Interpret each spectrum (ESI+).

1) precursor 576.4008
strong (>30%): 558.4564 576.4013 [C30H59NO7P+ (precursor)]
medium (5-30%): 184.0719 540.4500 559.3914
weak (<5%): 102.1240 104.1070 [C5H14NO+] 326.2532 390.3442 403.3590 [C27H47O2+] 404.3561 433.3180 448.3476 459.3890 516.3701 517.2589 522.4363 531.2567 558.3701 558.3967 559.4265 559.4692
Assignment: lysophosphatidylcholine; LPC 22:2; C30H58NO7P; [M+H]+. Eluted at 2.8 min.

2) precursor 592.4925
strong (>30%): 557.4547 [C36H61O4+ (H2O + NH3 lost)] 575.4645 [C36H63O5+ (NH3 lost)]
medium (5-30%): 279.2332 [C18H31O2+] 403.3552 [C27H47O2+] 475.3783 [C30H51O4+] 521.4349 [C36H57O2+ (H9NO3 lost)] 539.4451 [C36H59O3+ (2 H2O + NH3 lost)]
weak (<5%): 171.1028 265.2127 277.2207 305.2497 387.3676 389.3404 [C26H45O2+] 433.3365 441.3747 445.3387 447.3423 459.3801 461.3610
Assignment: Ion C36H66NO5+, likely [M+NH4]+ of C36H62O5; structure open. Eluted at 2.8 min.

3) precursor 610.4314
strong (>30%): 151.0745 417.3730 [C28H49O2+] 610.4311 [C34H60NO8+ (precursor)]
medium (5-30%): 441.3785 482.3734 [C32H50O3+•] 557.3832 [C34H53O6+ (2 H2O + NH3 lost)] 575.4642
weak (<5%): 175.0748 217.0885 277.2192 279.2370 434.3714 490.3446 513.3921 539.3623 547.4778 557.4431 557.4692 593.4074 [C34H57O8+ (NH3 lost)] 593.4673 593.4880
Assignment: Ion C34H60NO8+, likely [M+NH4]+ of C34H56O8; structure open. Likely class: Prenol lipids. Eluted at 2.9 min.
Possible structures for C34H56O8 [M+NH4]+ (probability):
- Cc1c(OC2OC(C(=O)O)C(O)C(O)C2O)cc2c(c1C)OC(C)(CCCC(C)CCCC(C)CCCC(C)C)CC2 (in silico): 0.19
- something else: 0.81

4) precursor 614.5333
strong (>30%): 281.2482 [C18H33O2+] 317.2690 [C18H37O4+] 561.4877 [C36H65O4+ (2 H2O + NH3 lost)] 579.4957 [C36H67O5+ (H2O + NH3 lost)] 597.5063 [C36H69O6+ (NH3 lost)] 614.5339 [C36H72NO6+ (precursor)]
medium (5-30%): 245.2260 [C18H29+] 263.2382 [C18H31O+] 299.2579 [C18H35O3+]
weak (<5%): 161.1326 165.1274 171.1008 175.1456 179.1432 185.1183 193.1566 207.1741 279.2328 377.3789 407.3910 437.3967 543.4763
Assignment: Ion C36H72NO6+, likely [M+NH4]+ of C36H68O6; structure open. Eluted at 3.0 min.

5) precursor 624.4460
strong (>30%): 165.0906 [C10H13O2+] 431.3882 [C29H51O2+] 624.4434 [C35H62NO8+ (precursor)]
medium (5-30%): 607.4235 [C35H59O8+ (NH3 lost)]
weak (<5%): 429.3718
Assignment: Ion C35H62NO8+, likely [M+NH4]+ of C35H58O8; structure open. Likely class: Prenol lipids. Eluted at 3.0 min.
Possible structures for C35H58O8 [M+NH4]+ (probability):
- Cc1c(C)c2c(c(C)c1OC1OC(C(=O)O)C(O)C(O)C1O)CCC(C)(CCCC(C)CCCC(C)CCCC(C)C)O2 (in silico): 0.21
- something else: 0.79

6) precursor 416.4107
strong (>30%): 363.3604 [C25H47O+ (2 H2O + NH3 lost)] 381.3712 [C25H49O2+ (H2O + NH3 lost)]
medium (5-30%): 163.1504 245.2253 255.2334 263.2357 281.2483 299.2574 345.3497 399.3492 416.4124 [C25H54NO3+ (precursor)]
weak (<5%): 57.0715 85.1010 97.1016 121.1010 [C9H13+] 135.1157 149.1325 [C11H17+] 177.1650 199.1671 205.1930 213.1846 283.2639
Assignment: Ion C25H54NO3+, likely [M+NH4]+ of C25H50O3; structure open. Eluted at 3.2 min.
Possible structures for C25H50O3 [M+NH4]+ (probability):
- 17-hydroxypentacosanoic acid, CCCCCCCCC(O)CCCCCCCCCCCCCCCC(=O)O: 0.07
- 13-hydroxypentacosanoic acid, CCCCCCCCCCCCC(O)CCCCCCCCCCCC(=O)O (in silico): 0.07
- 16-hydroxypentacosanoic acid, CCCCCCCCCC(O)CCCCCCCCCCCCCCC(=O)O: 0.06
- 18-hydroxypentacosanoic acid, CCCCCCCC(O)CCCCCCCCCCCCCCCCC(=O)O: 0.05
- 15-Hydroxy-pentacosanoic acid, CCCCCCCCCCC(O)CCCCCCCCCCCCCC(=O)O: 0.05
- something else: 0.70

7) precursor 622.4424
strong (>30%): 184.0723 [C9H12O4+•] 622.4471 [C32H65NO8P+ (precursor)]
weak (<5%): 86.1007 104.1071 125.0039 279.2319 [C18H31O2+] 399.3369 440.2837 502.2902 505.4293 527.2078 539.2733 557.2659 559.4657 562.2080 562.3101 577.4789 587.4985 605.4575 605.5026 620.3760
Assignment: phosphatidylcholine; PC 24:0; C32H64NO8P; [M+H]+. Eluted at 3.7 min.

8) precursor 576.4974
strong (>30%): 279.2317 [C18H31O2+] 559.4714 [C36H63O4+ (NH3 lost)] 576.4971 [C36H66NO4+ (precursor)]
medium (5-30%): 447.3461 [C28H47O4+] 523.4523 [C36H59O2+ (2 H2O + NH3 lost)] 541.4606 [C36H61O3+ (H2O + NH3 lost)]
weak (<5%): 81.0716 95.0863 137.1336 173.1323 209.1539 261.2221 375.3246
Assignment: Ion C36H66NO4+, likely [M+NH4]+ of C36H62O4; structure open. Likely class: Fatty Acyls. Eluted at 4.0 min.

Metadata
Run type: pooled QC
Title: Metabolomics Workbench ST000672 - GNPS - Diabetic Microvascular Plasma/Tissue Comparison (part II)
